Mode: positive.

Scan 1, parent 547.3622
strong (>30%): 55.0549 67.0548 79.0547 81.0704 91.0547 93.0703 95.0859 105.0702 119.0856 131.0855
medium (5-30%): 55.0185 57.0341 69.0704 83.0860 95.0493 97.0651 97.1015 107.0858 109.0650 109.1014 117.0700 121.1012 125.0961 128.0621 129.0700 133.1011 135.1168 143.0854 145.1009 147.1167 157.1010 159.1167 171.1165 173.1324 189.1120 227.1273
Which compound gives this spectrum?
Level 3: related to the [M+H]+ ion of Cucurbitacin q1, CC(=O)OC(C)(C)C=CC(=O)C(C)(O)C1C(O)CC2(C)C3CC=C4C(CC(O)C(O)C4(C)C)C3(C)C(=O)CC12C, with +H2 -O (-13.9793 Da). That gives C32H50O7 ([M+H]+). The link is tentative. Eluted at 15.0 min.
Annotated peaks: m/z 173.1324 C13H17+; m/z 171.1165 C13H15+; m/z 159.1167 C12H15+; m/z 147.1167 C11H15+; m/z 145.1009 C11H13+; m/z 133.1011 C10H13+; m/z 131.0855 C10H11+; m/z 121.1012 C9H13+; m/z 119.0856 C9H11+; m/z 109.1014 C8H13+; m/z 107.0858 C8H11+; m/z 105.0702 C8H9+; m/z 97.1015 C7H13+; m/z 97.0651 C6H9O+; m/z 95.0859 C7H11+; m/z 95.0493 C6H7O+; m/z 93.0703 C7H9+; m/z 91.0547 C7H7+; m/z 83.0860 C6H11+; m/z 81.0704 C6H9+; m/z 69.0704 C5H9+; m/z 67.0548 C5H7+; m/z 55.0549 C4H7+

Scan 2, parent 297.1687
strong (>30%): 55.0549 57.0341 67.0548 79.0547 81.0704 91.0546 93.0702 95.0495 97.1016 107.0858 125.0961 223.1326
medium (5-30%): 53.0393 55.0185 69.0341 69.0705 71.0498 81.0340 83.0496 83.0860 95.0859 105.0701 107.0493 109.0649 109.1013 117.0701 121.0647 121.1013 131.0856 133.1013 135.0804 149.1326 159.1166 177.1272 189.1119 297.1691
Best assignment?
The ion is C16H25O5+. Estimated probability 0.94. Eluted at 15.1 min.
Annotated peaks: m/z 297.1691 C16H25O5+ (precursor); m/z 223.1326 C13H19O3+ (loss of C3H6O2); m/z 189.1119 C9H17O4+; m/z 177.1272 C12H17O+; m/z 159.1166 C12H15+; m/z 149.1326 C11H17+; m/z 135.0804 C9H11O+; m/z 133.1013 C10H13+; m/z 131.0856 C10H11+; m/z 125.0961 C8H13O+; m/z 121.1013 C9H13+; m/z 121.0647 C8H9O+; m/z 117.0701 C9H9+; m/z 109.1013 C8H13+; m/z 109.0649 C7H9O+; m/z 107.0858 C8H11+; m/z 107.0493 C7H7O+; m/z 105.0701 C8H9+; m/z 97.1016 C7H13+; m/z 95.0859 C7H11+; m/z 95.0495 C6H7O+; m/z 93.0702 C7H9+; m/z 91.0546 C7H7+; m/z 83.0860 C6H11+; m/z 83.0496 C5H7O+; m/z 81.0704 C6H9+; m/z 81.0340 C5H5O+; m/z 79.0547 C6H7+; m/z 71.0498 C4H7O+; m/z 69.0705 C5H9+; m/z 69.0341 C4H5O+; m/z 67.0548 C5H7+; m/z 57.0341 C3H5O+; m/z 55.0549 C4H7+; m/z 55.0185 C3H3O+; m/z 53.0393 C4H5+

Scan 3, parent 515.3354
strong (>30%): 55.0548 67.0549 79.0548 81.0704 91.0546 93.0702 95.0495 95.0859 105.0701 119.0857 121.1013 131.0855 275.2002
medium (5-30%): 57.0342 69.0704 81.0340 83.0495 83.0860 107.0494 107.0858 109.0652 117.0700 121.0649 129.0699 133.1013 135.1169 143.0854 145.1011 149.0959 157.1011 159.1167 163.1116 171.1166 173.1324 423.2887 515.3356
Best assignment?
The ion is C31H47O6+. Estimated probability 0.93. Eluted at 14.8 min.
Annotated peaks: m/z 515.3356 C31H47O6+ (precursor); m/z 275.2002 C18H27O2+; m/z 173.1324 C13H17+; m/z 171.1166 C13H15+; m/z 163.1116 C11H15O+; m/z 159.1167 C12H15+; m/z 157.1011 C12H13+; m/z 149.0959 C10H13O+; m/z 145.1011 C11H13+; m/z 143.0854 C11H11+; m/z 135.1169 C10H15+; m/z 133.1013 C10H13+; m/z 131.0855 C10H11+; m/z 129.0699 C10H9+; m/z 121.1013 C9H13+; m/z 121.0649 C8H9O+; m/z 119.0857 C9H11+; m/z 117.0700 C9H9+; m/z 109.0652 C7H9O+; m/z 107.0858 C8H11+; m/z 107.0494 C7H7O+; m/z 105.0701 C8H9+; m/z 95.0859 C7H11+; m/z 95.0495 C6H7O+; m/z 93.0702 C7H9+; m/z 91.0546 C7H7+; m/z 83.0860 C6H11+; m/z 83.0495 C5H7O+; m/z 81.0704 C6H9+; m/z 81.0340 C5H5O+; m/z 79.0548 C6H7+; m/z 69.0704 C5H9+; m/z 67.0549 C5H7+; m/z 57.0342 C3H5O+; m/z 55.0548 C4H7+

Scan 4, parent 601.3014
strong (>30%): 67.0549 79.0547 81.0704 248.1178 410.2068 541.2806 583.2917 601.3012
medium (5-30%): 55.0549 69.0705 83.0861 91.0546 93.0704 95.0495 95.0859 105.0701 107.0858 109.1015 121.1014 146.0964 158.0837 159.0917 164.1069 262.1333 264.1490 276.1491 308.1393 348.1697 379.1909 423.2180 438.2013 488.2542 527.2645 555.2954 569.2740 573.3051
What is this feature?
C27H38FN10O5+ fits the precursor and fragments; [M+H]+ of C27H37FN10O5. Structure not assigned. Eluted at 14.3 min.
Annotated peaks: m/z 601.3012 C27H38FN10O5+ (precursor); m/z 583.2917 C27H36FN10O4+ (loss of H2O); m/z 573.3051 C26H38FN10O4+ (loss of CO); m/z 569.2740 C26H34FN10O4+ (loss of CH4O); m/z 555.2954 C26H36FN10O3+ (loss of CH2O2); m/z 541.2806 C25H34FN10O3+ (loss of C2H4O2); m/z 159.0917 C10H11N2+; m/z 158.0837 C5H9FN5+; m/z 146.0964 C10H12N+; m/z 121.1014 C9H13+; m/z 109.1015 C8H13+; m/z 107.0858 C8H11+; m/z 105.0701 C8H9+; m/z 95.0859 C7H11+; m/z 95.0495 C6H7O+; m/z 91.0546 C7H7+; m/z 83.0861 C6H11+; m/z 81.0704 C6H9+; m/z 69.0705 C5H9+; m/z 67.0549 C5H7+; m/z 55.0549 C4H7+

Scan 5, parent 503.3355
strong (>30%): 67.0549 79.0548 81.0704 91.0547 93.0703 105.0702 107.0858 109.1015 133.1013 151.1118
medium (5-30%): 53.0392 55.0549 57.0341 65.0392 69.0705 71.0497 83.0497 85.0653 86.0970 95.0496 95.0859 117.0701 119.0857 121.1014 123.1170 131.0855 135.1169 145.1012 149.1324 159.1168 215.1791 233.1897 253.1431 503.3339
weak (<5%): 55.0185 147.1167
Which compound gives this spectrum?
Precursor ion composition C30H47O6+; no structure assigned. Eluted at 14.3 min.
Annotated peaks: m/z 503.3339 C30H47O6+ (precursor); m/z 253.1431 C14H21O4+; m/z 233.1897 C16H25O+; m/z 215.1791 C16H23+; m/z 159.1168 C12H15+; m/z 151.1118 C10H15O+; m/z 149.1324 C11H17+; m/z 147.1167 C11H15+; m/z 145.1012 C11H13+; m/z 135.1169 C10H15+; m/z 133.1013 C10H13+; m/z 131.0855 C10H11+; m/z 123.1170 C9H15+; m/z 121.1014 C9H13+; m/z 119.0857 C9H11+; m/z 117.0701 C9H9+; m/z 109.1015 C8H13+; m/z 107.0858 C8H11+; m/z 105.0702 C8H9+; m/z 95.0859 C7H11+; m/z 95.0496 C6H7O+; m/z 93.0703 C7H9+; m/z 91.0547 C7H7+; m/z 85.0653 C5H9O+; m/z 83.0497 C5H7O+; m/z 81.0704 C6H9+; m/z 79.0548 C6H7+; m/z 71.0497 C4H7O+; m/z 69.0705 C5H9+; m/z 67.0549 C5H7+; m/z 65.0392 C5H5+; m/z 57.0341 C3H5O+; m/z 55.0549 C4H7+; m/z 55.0185 C3H3O+; m/z 53.0392 C4H5+

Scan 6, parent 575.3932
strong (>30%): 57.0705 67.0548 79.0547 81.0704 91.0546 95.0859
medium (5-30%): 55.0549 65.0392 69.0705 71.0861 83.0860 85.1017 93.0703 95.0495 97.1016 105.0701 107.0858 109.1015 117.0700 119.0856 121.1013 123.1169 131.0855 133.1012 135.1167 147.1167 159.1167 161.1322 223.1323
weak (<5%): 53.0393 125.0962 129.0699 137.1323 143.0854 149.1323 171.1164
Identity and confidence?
Likely formula C34H54O7 ([M+H]+, ion C34H55O7+). Estimated probability 0.72. Eluted at 14.9 min.
Annotated peaks: m/z 171.1164 C13H15+; m/z 161.1322 C12H17+; m/z 159.1167 C12H15+; m/z 149.1323 C11H17+; m/z 147.1167 C11H15+; m/z 143.0854 C11H11+; m/z 137.1323 C10H17+; m/z 135.1167 C10H15+; m/z 133.1012 C10H13+; m/z 131.0855 C10H11+; m/z 125.0962 C8H13O+; m/z 123.1169 C9H15+; m/z 121.1013 C9H13+; m/z 119.0856 C9H11+; m/z 117.0700 C9H9+; m/z 109.1015 C8H13+; m/z 107.0858 C8H11+; m/z 105.0701 C8H9+; m/z 97.1016 C7H13+; m/z 95.0859 C7H11+; m/z 95.0495 C6H7O+; m/z 93.0703 C7H9+; m/z 91.0546 C7H7+; m/z 85.1017 C6H13+; m/z 83.0860 C6H11+; m/z 81.0704 C6H9+; m/z 79.0547 C6H7+; m/z 71.0861 C5H11+; m/z 69.0705 C5H9+; m/z 67.0548 C5H7+; m/z 65.0392 C5H5+; m/z 57.0705 C4H9+; m/z 55.0549 C4H7+

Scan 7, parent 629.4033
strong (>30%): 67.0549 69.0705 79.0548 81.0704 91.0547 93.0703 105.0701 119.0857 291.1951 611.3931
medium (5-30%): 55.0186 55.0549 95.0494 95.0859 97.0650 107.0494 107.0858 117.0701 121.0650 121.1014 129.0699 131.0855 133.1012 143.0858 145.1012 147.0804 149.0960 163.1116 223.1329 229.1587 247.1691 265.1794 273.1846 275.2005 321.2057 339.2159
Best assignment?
Likely formula C37H56O8 ([M+H]+, ion C37H57O8+). Estimated probability 0.74. Eluted at 14.2 min.
Annotated peaks: m/z 321.2057 C19H29O4+; m/z 291.1951 C18H27O3+; m/z 275.2005 C18H27O2+; m/z 273.1846 C18H25O2+; m/z 247.1691 C16H23O2+; m/z 229.1587 C16H21O+; m/z 223.1329 C13H19O3+; m/z 163.1116 C11H15O+; m/z 149.0960 C10H13O+; m/z 147.0804 C10H11O+; m/z 145.1012 C11H13+; m/z 143.0858 C11H11+; m/z 133.1012 C10H13+; m/z 131.0855 C10H11+; m/z 129.0699 C10H9+; m/z 121.1014 C9H13+; m/z 121.0650 C8H9O+; m/z 119.0857 C9H11+; m/z 117.0701 C9H9+; m/z 107.0858 C8H11+; m/z 107.0494 C7H7O+; m/z 105.0701 C8H9+; m/z 97.0650 C6H9O+; m/z 95.0859 C7H11+; m/z 95.0494 C6H7O+; m/z 93.0703 C7H9+; m/z 91.0547 C7H7+; m/z 81.0704 C6H9+; m/z 79.0548 C6H7+; m/z 69.0705 C5H9+; m/z 67.0549 C5H7+; m/z 55.0549 C4H7+; m/z 55.0186 C3H3O+

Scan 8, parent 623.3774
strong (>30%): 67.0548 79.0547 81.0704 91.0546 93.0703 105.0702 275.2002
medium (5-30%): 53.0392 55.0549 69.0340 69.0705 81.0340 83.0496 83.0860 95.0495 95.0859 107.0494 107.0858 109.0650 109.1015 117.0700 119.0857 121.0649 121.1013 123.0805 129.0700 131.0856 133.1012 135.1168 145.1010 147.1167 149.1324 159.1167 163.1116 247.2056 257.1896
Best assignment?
Ion formula probably C34H55O10+. Estimated probability 0.56. Eluted at 14.8 min.
Annotated peaks: m/z 275.2002 C18H27O2+; m/z 257.1896 C18H25O+; m/z 247.2056 C17H27O+; m/z 163.1116 C11H15O+; m/z 159.1167 C12H15+; m/z 149.1324 C11H17+; m/z 147.1167 C11H15+; m/z 145.1010 C11H13+; m/z 135.1168 C10H15+; m/z 133.1012 C10H13+; m/z 131.0856 C10H11+; m/z 129.0700 C10H9+; m/z 123.0805 C8H11O+; m/z 121.1013 C9H13+; m/z 121.0649 C8H9O+; m/z 119.0857 C9H11+; m/z 117.0700 C9H9+; m/z 109.1015 C8H13+; m/z 109.0650 C7H9O+; m/z 107.0858 C8H11+; m/z 107.0494 C7H7O+; m/z 105.0702 C8H9+; m/z 95.0859 C7H11+; m/z 95.0495 C6H7O+; m/z 93.0703 C7H9+; m/z 91.0546 C7H7+; m/z 83.0860 C6H11+; m/z 83.0496 C5H7O+; m/z 81.0704 C6H9+; m/z 81.0340 C5H5O+; m/z 79.0547 C6H7+; m/z 69.0705 C5H9+; m/z 69.0340 C4H5O+; m/z 67.0548 C5H7+; m/z 55.0549 C4H7+; m/z 53.0392 C4H5+

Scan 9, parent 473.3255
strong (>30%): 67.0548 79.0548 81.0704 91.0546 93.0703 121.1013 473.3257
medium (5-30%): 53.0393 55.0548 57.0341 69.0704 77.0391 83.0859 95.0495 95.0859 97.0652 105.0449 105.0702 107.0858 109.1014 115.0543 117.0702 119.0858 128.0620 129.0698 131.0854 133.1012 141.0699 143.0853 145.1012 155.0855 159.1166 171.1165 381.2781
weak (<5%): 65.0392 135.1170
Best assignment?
The ion is C29H45O5+. Estimated probability 0.96. Eluted at 14.9 min.
Annotated peaks: m/z 473.3257 C29H45O5+ (precursor); m/z 171.1165 C13H15+; m/z 159.1166 C12H15+; m/z 155.0855 C12H11+; m/z 145.1012 C11H13+; m/z 143.0853 C11H11+; m/z 141.0699 C11H9+; m/z 135.1170 C10H15+; m/z 133.1012 C10H13+; m/z 131.0854 C10H11+; m/z 129.0698 C10H9+; m/z 121.1013 C9H13+; m/z 119.0858 C9H11+; m/z 117.0702 C9H9+; m/z 115.0543 C9H7+; m/z 109.1014 C8H13+; m/z 107.0858 C8H11+; m/z 105.0702 C8H9+; m/z 97.0652 C6H9O+; m/z 95.0859 C7H11+; m/z 95.0495 C6H7O+; m/z 93.0703 C7H9+; m/z 91.0546 C7H7+; m/z 83.0859 C6H11+; m/z 81.0704 C6H9+; m/z 79.0548 C6H7+; m/z 77.0391 C6H5+; m/z 69.0704 C5H9+; m/z 67.0548 C5H7+; m/z 65.0392 C5H5+; m/z 57.0341 C3H5O+; m/z 55.0548 C4H7+; m/z 53.0393 C4H5+

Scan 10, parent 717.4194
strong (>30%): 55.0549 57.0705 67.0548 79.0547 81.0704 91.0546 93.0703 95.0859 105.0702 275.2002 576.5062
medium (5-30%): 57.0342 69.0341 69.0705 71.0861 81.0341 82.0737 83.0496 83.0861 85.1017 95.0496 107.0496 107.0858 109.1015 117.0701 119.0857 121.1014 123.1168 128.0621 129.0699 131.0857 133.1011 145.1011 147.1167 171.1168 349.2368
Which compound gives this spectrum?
Best formula C38H62O11 as [M+Na]+; not identified further. Eluted at 14.1 min.
Annotated peaks: m/z 349.2368 C19H34NaO4+; m/z 171.1168 C13H15+; m/z 147.1167 C11H15+; m/z 145.1011 C11H13+; m/z 133.1011 C10H13+; m/z 131.0857 C10H11+; m/z 129.0699 C10H9+; m/z 123.1168 C9H15+; m/z 121.1014 C9H13+; m/z 119.0857 C9H11+; m/z 117.0701 C9H9+; m/z 109.1015 C8H13+; m/z 107.0858 C8H11+; m/z 107.0496 C7H7O+; m/z 105.0702 C8H9+; m/z 95.0859 C7H11+; m/z 95.0496 C6H7O+; m/z 93.0703 C7H9+; m/z 91.0546 C7H7+; m/z 85.1017 C6H13+; m/z 83.0861 C6H11+; m/z 83.0496 C5H7O+; m/z 81.0704 C6H9+; m/z 81.0341 C5H5O+; m/z 79.0547 C6H7+; m/z 71.0861 C5H11+; m/z 69.0705 C5H9+; m/z 69.0341 C4H5O+; m/z 67.0548 C5H7+; m/z 57.0705 C4H9+; m/z 57.0342 C3H5O+; m/z 55.0549 C4H7+

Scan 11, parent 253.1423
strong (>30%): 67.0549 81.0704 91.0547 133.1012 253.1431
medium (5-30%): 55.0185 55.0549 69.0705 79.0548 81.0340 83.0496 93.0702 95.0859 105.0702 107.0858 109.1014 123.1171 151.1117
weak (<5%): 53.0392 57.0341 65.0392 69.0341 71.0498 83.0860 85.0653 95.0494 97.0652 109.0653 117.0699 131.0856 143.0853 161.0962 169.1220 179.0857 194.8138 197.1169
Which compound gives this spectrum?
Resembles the [M+H]+ spectrum of Jasmonic acid (CCC=CCC1C(=O)CCC1CC(=O)O, m/z 211.1329); the precursor differs by +C2H2O. So [M+H]+ of C14H20O4. The formula is firmer than the structure. Possibly an in-source product of scan 5. Eluted at 14.3 min.
Annotated peaks: m/z 253.1431 C14H21O4+ (precursor); m/z 161.0962 C11H13O+ (loss of C3H8O3); m/z 151.1117 C10H15O+; m/z 133.1012 C10H13+; m/z 131.0856 C10H11+; m/z 123.1171 C9H15+; m/z 117.0699 C9H9+; m/z 109.1014 C8H13+; m/z 109.0653 C7H9O+; m/z 107.0858 C8H11+; m/z 105.0702 C8H9+; m/z 97.0652 C6H9O+; m/z 95.0859 C7H11+; m/z 95.0494 C6H7O+; m/z 93.0702 C7H9+; m/z 91.0547 C7H7+; m/z 85.0653 C5H9O+; m/z 83.0860 C6H11+; m/z 83.0496 C5H7O+; m/z 81.0704 C6H9+; m/z 81.0340 C5H5O+; m/z 79.0548 C6H7+; m/z 71.0498 C4H7O+; m/z 69.0705 C5H9+; m/z 69.0341 C4H5O+; m/z 67.0549 C5H7+; m/z 65.0392 C5H5+; m/z 57.0341 C3H5O+; m/z 55.0549 C4H7+; m/z 55.0185 C3H3O+; m/z 53.0392 C4H5+

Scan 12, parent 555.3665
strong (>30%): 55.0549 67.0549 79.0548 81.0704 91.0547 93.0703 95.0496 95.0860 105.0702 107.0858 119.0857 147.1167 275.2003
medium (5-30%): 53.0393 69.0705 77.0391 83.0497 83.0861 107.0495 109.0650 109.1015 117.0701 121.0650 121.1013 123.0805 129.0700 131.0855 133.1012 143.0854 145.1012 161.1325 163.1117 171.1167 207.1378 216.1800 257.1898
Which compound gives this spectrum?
The ion is C34H51O6+. Estimated probability 0.98. Eluted at 14.1 min.
Annotated peaks: m/z 275.2003 C18H27O2+; m/z 257.1898 C18H25O+; m/z 207.1378 C13H19O2+; m/z 171.1167 C13H15+; m/z 163.1117 C11H15O+; m/z 161.1325 C12H17+; m/z 147.1167 C11H15+; m/z 145.1012 C11H13+; m/z 143.0854 C11H11+; m/z 133.1012 C10H13+; m/z 131.0855 C10H11+; m/z 129.0700 C10H9+; m/z 123.0805 C8H11O+; m/z 121.1013 C9H13+; m/z 121.0650 C8H9O+; m/z 119.0857 C9H11+; m/z 117.0701 C9H9+; m/z 109.1015 C8H13+; m/z 109.0650 C7H9O+; m/z 107.0858 C8H11+; m/z 107.0495 C7H7O+; m/z 105.0702 C8H9+; m/z 95.0860 C7H11+; m/z 95.0496 C6H7O+; m/z 93.0703 C7H9+; m/z 91.0547 C7H7+; m/z 83.0861 C6H11+; m/z 83.0497 C5H7O+; m/z 81.0704 C6H9+; m/z 79.0548 C6H7+; m/z 77.0391 C6H5+; m/z 69.0705 C5H9+; m/z 67.0549 C5H7+; m/z 55.0549 C4H7+; m/z 53.0393 C4H5+

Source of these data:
Source: Arabidopsis thaliana
Acquired on: Q Exactive
Study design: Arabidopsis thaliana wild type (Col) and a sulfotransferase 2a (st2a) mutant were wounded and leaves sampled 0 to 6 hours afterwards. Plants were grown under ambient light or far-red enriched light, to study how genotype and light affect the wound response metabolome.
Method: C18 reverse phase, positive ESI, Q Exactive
Setting: ambient light
Genotype: sulfotransferase 2a mutant
Material: leaves
Extract: methanol-water (1:1)
Treatment: wounding
Time: 0 h after wounding
Project: Athaliana WT mutant 0-6h positive mode
Accession: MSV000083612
